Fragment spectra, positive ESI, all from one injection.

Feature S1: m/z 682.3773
70.0654 100 C4H8N+
72.0810 7 C4H10N+
84.0445 11 C4H6NO+
101.0709 17 C4H9N2O+
132.1019 10 C6H14NO2+
169.1337 19 C9H17N2O+
197.1285 19 C10H17N2O2+
199.1075 20 C9H15N2O3+
227.1027 36
229.1547 34 C11H21N2O3+
244.1291 12 C10H18N3O4+
308.1597 7 C15H22N3O4+
326.1709 9
339.2025 8
343.1981 8
355.1614 30
454.2293 25 C20H32N5O7+
682.3777 14 precursor
What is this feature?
Ion C31H52N7O10+, likely [M+H]+ of C31H51N7O10; structure open. It comes off at 2.5 min.

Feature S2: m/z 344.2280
70.0654 21
87.0441 3
89.0597 100 C4H9O2+
107.0702 3
127.0866 5
133.0859 72 C6H13O3+
177.1121 17 C8H17O4+
221.1382 2
239.1485 3
283.1751 3
327.2008 29 C14H31O8+
328.2047 2
Identity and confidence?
Ion formula C14H34NO8+; adduct and structure open. It comes off at 2.2 min.

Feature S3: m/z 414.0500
57.0340 6 C3H5O+
70.0654 21
81.0336 3
85.0285 59 C4H5O2+
90.9946 3
121.0051 12 C4H6ClO2+
127.0389 4
145.0049 6 C6H6ClO2+
162.0317 8 C6H9ClNO2+
163.0156 15 C6H8ClO3+
180.0423 5 C6H11ClNO3+
180.9818 25 C6H7Cl2O2+
181.0260 7 C6H10ClO4+
198.0529 5 C6H13ClNO4+
198.9923 100 C6H9Cl2O3+
216.0190 13 C6H12Cl2NO3+
216.0633 8 C6H15ClNO5+
234.0294 7 C6H14Cl2NO4+
Best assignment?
Ion formula C12H23Cl3NO8+; adduct and structure open. Likely class: Organooxygen compounds. It comes off at 2.2 min.

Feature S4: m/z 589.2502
88.0393 13 C3H6NO2+
120.0807 71 C8H10N+
121.0647 4 C8H9O+
163.0754 6 C10H11O2+
175.0866 26 C10H11N2O+
180.1019 100 C10H14NO2+
181.1054 4
190.0860 4
200.0705 26 C12H10NO2+
217.0973 8 C12H13N2O2+
235.1077 78 C12H15N2O3+
236.1108 5
245.0919 12 C13H13N2O3+
260.0914 23 C14H14NO4+
263.1022 9 C13H15N2O4+
277.1179 21 C14H17N2O4+
295.1282 63 C14H19N2O5+
296.1313 4
Which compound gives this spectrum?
Ion formula C28H37N4O10+; adduct and structure open. It comes off at 2.3 min.

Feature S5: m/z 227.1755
84.9597 2
86.0965 100 C5H12N+
128.9509 5
149.1715 2
163.9402 12
181.9509 10
193.0854 2
199.1800 7 C11H23N2O+
203.9376 3
208.9446 3
Which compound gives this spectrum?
Ion formula C12H23N2O2+; adduct and structure open. It comes off at 1.5 min.
Chance of each structure: Leucylleucine, CC(C)CC(N)C(=O)NC(CC(C)C)C(=O)O as [M+H-H2O]+ 0.18; Cyclo(L-leucyl-leucyl), CC(C)CC1NC(=O)C(CC(C)C)NC1=O as [M+H]+ 0.09; not listed 0.73

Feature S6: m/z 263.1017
88.0395 10 C3H6NO2+
91.0541 8 C7H7+
116.0705 6 C5H10NO2+
120.0808 100 C8H10N+
130.0650 26 C9H8N+
144.0807 5 C10H10N+
172.0755 10 C11H10NO+
175.0866 31 C10H11N2O+
177.0224 4
190.0860 15 C11H12NO2+
192.9942 11
195.0330 3
217.0979 10 C12H13N2O2+
218.0816 4
223.0286 3
235.1077 45 C12H15N2O3+
Annotation?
Ion formula C13H15N2O4+; adduct and structure open. Likely class: Carboxylic acids and derivatives. It comes off at 2.3 min.
Chance of each structure: Asp-Phe, NC(CC(=O)O)C(=O)NC(Cc1ccccc1)C(=O)O as [M+H-H2O]+ 0.30; O=C(O)CC1NC(=O)C(Cc2ccccc2)NC1=O as [M+H]+ 0.17; 6-amino-3-benzyl-1,4-oxazocane-2,5,8-trione, NC1CC(=O)OC(=O)C(Cc2ccccc2)NC1=O as [M+H]+ 0.04; not listed 0.49

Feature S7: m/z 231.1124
74.0238 4 C2H4NO2+
83.0602 3
84.9597 2
116.9657 3
130.0651 14 C9H8N+ indolylmethyl (quinolinium)
144.0800 4 C10H10N+
146.0354 2
146.0603 12 C9H8NO+
154.0657 9 C11H8N+
158.0964 100 C11H12N+
159.1002 3
168.0805 20 C12H10N+
188.0702 35 C11H10NO2+
203.0584 2
214.0864 29 C13H12NO2+
215.0905 2
221.0702 2
231.1132 28 precursor
What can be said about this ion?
Level 2: Tetrahydroharman-3-carboxylic acid | C13H14N2O2 | [M+H]+ | CC1NC(C(=O)O)Cc2c1[nH]c1ccccc21 Regioisomers cannot be ruled out by MS2. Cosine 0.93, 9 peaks. It comes off at 1.7 min.

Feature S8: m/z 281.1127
64.9926 4
70.0654 25
88.0394 40 C3H6NO2+
91.0540 6 C7H7+ benzyl/tropylium
103.0541 4
120.0807 100 C8H10N+ phenylalanine immonium
128.8970 5
130.0656 7 C9H8N+
166.0861 82 C9H12NO2+
175.0865 29 C10H11N2O+
200.0704 29 C12H10NO2+
217.0989 5
221.0920 11 C11H13N2O3+
235.1082 29 C12H15N2O3+
246.0763 11 C13H12NO4+
Which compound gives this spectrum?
C13H16N2O5, seen as [M+H]+. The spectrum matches Asp-Phe, NC(CC(=O)O)C(=O)NC(Cc1ccccc1)C(=O)O (MSI level 2). A positional isomer or stereoisomer could give the same spectrum. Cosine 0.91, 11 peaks. It comes off at 1.6 min.

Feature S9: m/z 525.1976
91.0541 8 C7H7+
120.0806 2
130.0650 10 C9H8N+
157.0760 3
175.0865 20 C10H11N2O+
203.0814 46 C11H11N2O2+
204.0848 2
245.0919 100 C13H13N2O3+
246.0951 6
263.1023 41 C13H15N2O4+
264.1055 2
What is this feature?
Ion formula C26H29N4O8+; adduct and structure open. It comes off at 1.6 min.

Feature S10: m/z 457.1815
70.0654 67 C4H8N+
96.0443 55 C5H6NO+
98.0600 20 C5H8NO+
120.0808 48 C8H10N+
126.0551 21 C6H8NO2+
144.0656 20 C6H10NO3+
180.1019 37 C10H14NO2+
198.0757 17 C9H12NO4+
200.0705 43 C12H10NO2+
235.1079 19 C12H15N2O3+
258.1128 21 C15H16NO3+
260.0906 15 C14H14NO4+
295.1338 17 C19H19O3+
306.1333 17 C16H20NO5+
361.1413 14 C18H21N2O6+
373.1398 100 C19H21N2O6+
421.1607 40 C20H25N2O8+
439.1701 14 C20H27N2O9+
What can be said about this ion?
Ion C20H29N2O10+, likely [M+H]+ of C20H28N2O10; structure open. Likely class: Carboxylic acids and derivatives. It comes off at 2.4 min.
Chance of each structure for C20H28N2O10 [M+H]+: COC(=O)C(Cc1ccccc1)NC(=O)C(CC(=O)O)NCC(=O)C(O)C(O)C(O)CO (in silico) 0.17; COC(=O)C(Cc1ccccc1)NC(=O)C(N)CC(=O)OC(C=O)C(O)C(O)C(O)CO 0.05; COC(=O)C(Cc1ccccc1)NC(=O)C(N)CC(=O)OCC(=O)C(O)C(O)C(O)CO 0.03; not listed 0.75

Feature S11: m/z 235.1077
88.0393 6 C3H6NO2+
91.0542 51 C7H7+
98.0237 5 C4H4NO2+
119.0730 3
120.0808 100 C8H10N+
121.0843 3
130.0651 42 C9H8N+
144.0808 11 C10H10N+
147.0914 4 C9H11N2+
172.0757 13 C11H10NO+
175.0866 59 C10H11N2O+
176.0709 3
176.0896 2
190.0862 17 C11H12NO2+
217.0975 7 C12H13N2O2+
218.0815 3
235.1077 16 precursor
What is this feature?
Ion formula C12H15N2O3+; adduct and structure open. Possibly an in-source product of S6. It comes off at 2.3 min.

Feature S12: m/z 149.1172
57.0339 4 C3H5O+
59.0496 100 C3H7O+
71.9297 4
72.9373 3
73.0650 61 C4H9O+
89.9400 8
97.0074 5
99.0032 12
105.0335 13
107.9504 17
113.9636 3
122.0192 42
125.9610 22
130.9664 17
132.0033 8
Best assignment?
Ion C7H17O3+, likely [M+H]+ of C7H16O3; structure open. Likely class: Organooxygen compounds. It comes off at 1.3 min.

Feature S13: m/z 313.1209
76.0217 25 C2H6NS+
91.0542 100 C7H7+
92.0576 4
105.0699 66 C8H9+
106.0729 2
116.0164 9 C4H6NOS+
117.0698 60 C9H9+
118.0730 3
135.0804 11 C9H11O+
144.0113 11 C5H6NO2S+
162.0219 55 C5H8NO3S+
179.0485 49
What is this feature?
Ion C14H21N2O4S+, likely [M+H]+ of C14H20N2O4S; structure open. Likely class: Carboxylic acids and derivatives. It comes off at 1.9 min.

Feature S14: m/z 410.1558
70.0291 9 C3H4NO+
70.0654 47 C4H8N+
81.0337 5 C5H5O+
88.0393 18 C3H6NO2+
98.0602 6 C5H8NO+
120.0807 93 C8H10N+
127.0866 6 C6H11N2O+
129.1019 7 C6H13N2O+
130.0497 3
158.0450 7 C6H8NO4+
163.0762 3
166.0862 3
180.1019 100 C10H14NO2+
185.0556 25 C7H9N2O4+
203.0661 10 C7H11N2O5+
231.0609 10 C8H11N2O6+
235.1079 7 C12H15N2O3+
314.1140 3
Which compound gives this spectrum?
Ion C18H24N3O8+, likely [M+H]+ of C18H23N3O8; structure open. It comes off at 2.5 min.
Chance of each structure for C18H23N3O8 [M+H]+: COC(=O)C(Cc1ccccc1)NC(=O)C(CC(=O)O)NC(=O)C(N)CC(=O)O (in silico) 0.23; not listed 0.77

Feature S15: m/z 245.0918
91.0542 100 C7H7+
92.0575 2
120.0808 3
130.0651 39 C9H8N+
147.0915 9 C9H11N2+
157.0760 17 C10H9N2+
158.0600 9 C10H8NO+
175.0866 91 C10H11N2O+
176.0902 4
203.0814 71 C11H11N2O2+
204.0850 4
245.0922 39 precursor
Annotation?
Ion formula C13H13N2O3+; adduct and structure open. It comes off at 1.6 min.

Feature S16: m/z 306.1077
70.0654 6 C4H8N+
88.0390 4 C3H6NO2+
98.0350 13 C3H4N3O+
103.0542 20 C8H7+
107.0489 8 C7H7O+
120.0803 1
131.0491 16 C9H7O+
140.0454 8 C5H6N3O2+
149.0594 2
158.0561 51 C5H8N3O3+
200.0818 23 C11H10N3O+
228.0768 14 C12H10N3O2+
246.0874 52 C12H12N3O3+
246.1125 2
247.0901 2
260.1023 7 C13H14N3O3+
288.0971 4 C14H14N3O4+
306.1077 100 precursor
Identity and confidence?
Ion C14H16N3O5+, likely [M+H]+ of C14H15N3O5; structure open. It comes off at 2.1 min.

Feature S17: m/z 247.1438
60.0812 50 C3H10N+
118.0650 2
144.0804 7 C10H10N+
146.0600 46 C9H8NO+
188.0706 100 C11H10NO2+
247.1441 3 precursor
What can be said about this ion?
Ion formula C14H19N2O2+; adduct and structure open. It comes off at 1.2 min.

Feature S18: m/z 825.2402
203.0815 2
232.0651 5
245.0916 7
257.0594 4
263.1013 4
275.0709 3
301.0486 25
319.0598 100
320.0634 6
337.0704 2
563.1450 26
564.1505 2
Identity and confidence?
Not annotated. It comes off at 1.7 min.

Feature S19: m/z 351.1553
70.0654 7 C4H8N+
88.0758 5 C4H10NO+
96.0808 4 C6H10N+
98.0601 51 C5H8NO+
114.0914 16 C6H12NO+
120.0808 30 C8H10N+
140.0706 50 C7H10NO2+
158.0813 100 C7H12NO3+
159.0845 3
166.0863 40 C9H12NO2+
167.0898 2
200.0709 3
245.1285 4 C14H17N2O2+
291.1335 14 C15H19N2O4+
305.1261 3
305.1511 3
333.1429 3
351.1552 17 precursor
Best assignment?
Ion C17H23N2O6+, likely [M+H]+ of C17H22N2O6; structure open. It comes off at 2.4 min.
Chance of each structure for C17H22N2O6 [M+H]+: CC(=O)C(C)NC(CC(=O)O)C(=O)NC(Cc1ccccc1)C(=O)O (in silico) 0.13; not listed 0.87

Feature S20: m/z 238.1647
59.0496 7 C3H7O+
70.0652 5
72.0810 7
78.9464 3
87.0440 4 C4H7O2+
89.0596 34 C4H9O2+
101.0597 100 C5H9O2+
103.0753 4 C5H11O2+
105.0698 20 C8H9+
115.0755 7 C6H11O2+
133.0863 5 C6H13O3+
145.0861 11 C7H13O3+
145.0961 3
197.1275 5
202.0850 6
203.1278 7 C10H19O4+
206.9526 3
211.0917 4
Which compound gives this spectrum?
Ion C10H24NO5+, likely [M+NH4]+ of C10H20O5; structure open. It comes off at 1.4 min.

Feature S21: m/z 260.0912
103.0542 14 C8H7+
121.0647 49 C8H9O+
129.0698 3
131.0492 15 C9H7O+
135.0804 3
144.0808 4 C10H10N+
145.0646 2
157.0648 13 C11H9O+
163.0754 7 C10H11O2+
172.0756 22 C11H10NO+
182.0601 27 C12H8NO+
183.0667 2
200.0706 100 C12H10NO2+
201.0735 6
242.0811 2
260.0915 4 precursor
Identity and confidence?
Ion formula C14H14NO4+; adduct and structure open. It comes off at 2.3 min.

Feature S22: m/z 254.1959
59.0496 67 C3H7O+
70.0655 7
73.0651 100 C4H9O+
87.0441 3
89.0597 64 C4H9O2+
103.0753 36 C5H11O2+
117.0910 86 C6H13O2+
131.1066 3
133.0862 10 C6H13O3+
135.1015 7 C6H15O3+
147.1016 16
161.1171 21 C8H17O3+
175.1330 3
213.0441 11
213.9228 3
231.0538 27
237.1697 41 C11H25O5+
249.0640 7
What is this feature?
Ion C11H28NO5+, likely [M+NH4]+ of C11H24O5; structure open. It comes off at 2.6 min.
Chance of each structure for C11H24O5 [M+NH4]+: 1-[2-[2-(2-ethoxyethoxy)ethoxy]ethoxy]-2-methoxyethane, CCOCCOCCOCCOCCOC 0.30; not listed 0.70

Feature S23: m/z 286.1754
70.0654 91 C4H8N+
86.0965 6 C5H12N+
87.0441 18 C4H7O2+
127.0866 100 C6H11N2O+
128.0902 3
155.0815 61 C7H11N2O2+
196.0604 3
229.1546 20 C11H21N2O3+
268.1662 2
269.1499 3
286.1758 12 precursor
What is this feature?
Ion C13H24N3O4+, likely [M+H]+ of C13H23N3O4; structure open. It comes off at 1.1 min.

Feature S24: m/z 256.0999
91.0542 100 C7H7+
92.0576 3
105.0699 54 C8H9+
117.0699 53 C9H9+
122.0269 20 C3H8NO2S+
135.0803 15 C9H11O+
What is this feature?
Ion C12H18NO3S+, likely [M+H]+ of C12H17NO3S; structure open. It comes off at 1.3 min.
Chance of each structure for C12H17NO3S [M+H]+: NC(CSC(CCO)c1ccccc1)C(=O)O (in silico) 0.16; not listed 0.84

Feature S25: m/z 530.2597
70.0654 100 C4H8N+
71.0688 3
98.0599 3
116.0705 18 C5H10NO2+
126.0545 2
127.0868 28 C6H11N2O+
136.0757 12 C8H10NO+
155.0811 24 C7H11N2O2+
213.1233 98 C10H17N2O3+
214.1267 4
233.1282 9 C13H17N2O2+
244.1288 5 C10H18N3O4+
261.1215 10
300.1334 3
387.2064 2
436.2569 3
Best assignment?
Ion C26H36N5O7+, likely [M+H]+ of C26H35N5O7; structure open. Likely class: Polypeptides. It comes off at 1.9 min.
Chance of each structure for C26H35N5O7 [M+H]+: NC(Cc1ccc(O)cc1)C(=O)N1CCCC1C(=O)NCC(=O)N1CCCC1C(=O)N1CCCC1C(=O)O (in silico) 0.15; O=C(NC(Cc1ccc(O)cc1)C(=O)NCC(=O)N1CCCC1C(=O)N1CCCC1C(=O)O)C1CCCN1 (in silico) 0.04; not listed 0.81

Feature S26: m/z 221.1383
57.0340 8 C3H5O+
59.0496 21 C3H7O+
75.0443 6 C3H7O2+
84.0445 7
84.9598 6
85.0283 5 C4H5O2+
87.0440 10 C4H7O2+
89.0597 12 C4H9O2+
90.9767 19
101.0597 100 C5H9O2+
115.0751 8 C6H11O2+
120.0810 5
What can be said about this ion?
Ion C10H21O5+, likely [M+H]+ of C10H20O5; structure open. It comes off at 1.4 min.
Chance of each structure for C10H20O5 [M+H]+: 2-[2-(2-methoxyethoxy)ethoxy]ethyl propanoate, CCC(=O)OCCOCCOCCOC 0.07; 1-[2-[2-(2-methoxyethoxy)ethoxy]ethoxy]propan-2-one, COCCOCCOCCOCC(C)=O (in silico) 0.05; not listed 0.88

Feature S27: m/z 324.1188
70.0654 32 C4H8N+
86.0965 7 C5H12N+
88.0393 57 C3H6NO2+
120.0808 100 C8H10N+
121.0844 3
131.0449 42 C4H7N2O3+
159.0402 21 C5H7N2O4+
166.0863 77 C9H12NO2+
167.0895 3
175.0862 13 C10H11N2O+
200.0705 16 C12H10NO2+
221.0915 6 C11H13N2O3+
235.1076 16 C12H15N2O3+
243.0762 5 C13H11N2O3+
245.0911 3
246.0753 10 C13H12NO4+
263.1025 3
281.1125 14 C13H17N2O5+
Which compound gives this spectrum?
Ion C14H18N3O6+, likely [M+H]+ of C14H17N3O6; structure open. It comes off at 2.0 min.
Chance of each structure for C14H17N3O6 [M+H]+: NC(=O)NC(CC(=O)O)C(=O)NC(Cc1ccccc1)C(=O)O (in silico) 0.25; not listed 0.75

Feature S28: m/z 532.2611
70.0654 100 C4H8N+
86.0965 4
102.0551 2
126.0550 5 C6H8NO2+
132.1019 3
157.0973 23 C7H13N2O2+
167.0816 6 C8H11N2O2+
171.0764 4 C7H11N2O3+
173.1287 2
185.0921 29 C8H13N2O3+
189.0869 3
199.0714 3
219.1342 13 C9H19N2O4+
296.1237 2
298.1757 5 C14H24N3O4+
316.1865 54 C14H26N3O5+
317.1897 3
383.1565 2
Which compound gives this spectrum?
Ion C22H38N5O10+, likely [M+H]+ of C22H37N5O10; structure open. It comes off at 2.1 min.

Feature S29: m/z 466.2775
70.0654 91 C4H8N+
98.0600 4 C5H8NO+
112.0873 3
113.0708 4 C5H9N2O+
115.0865 5 C5H11N2O+
116.0705 9 C5H10NO2+
125.0704 3
185.1033 39 C7H13N4O2+
187.1078 18 C8H15N2O3+
194.1291 28 C10H16N3O+
195.1126 37 C10H15N2O2+
213.1236 38 C10H17N2O3+
237.1346 12 C11H17N4O2+
244.1284 8 C10H18N3O4+
254.1610 100 C11H20N5O2+
284.1608 16 C13H22N3O4+
369.2258 9
466.2772 99 precursor
Best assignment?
Ion C21H36N7O5+, likely [M+H]+ of C21H35N7O5; structure open. It comes off at 1.1 min.
Chance of each structure for C21H35N7O5 [M+H]+: N=C(N)NCCCC(NC(=O)C1CCCN1)C(=O)N1CCCC1C(=O)N1CCCC1C(=O)O (in silico) 0.19; N=C(N)NCCCC(N)C(=O)N1CCCC1C(=O)N1CCCC1C(=O)N1CCCC1C(=O)O (in silico) 0.03; not listed 0.78

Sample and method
Organism or sample type: Homo sapiens
Instrument: Q Exactive
Preparation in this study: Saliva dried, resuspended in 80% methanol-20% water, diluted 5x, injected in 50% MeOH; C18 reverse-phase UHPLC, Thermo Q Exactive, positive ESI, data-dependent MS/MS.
Extract: 80% methanol
Time: 12:00 h
Material: saliva
Data set: SEED - Saliva Dataset
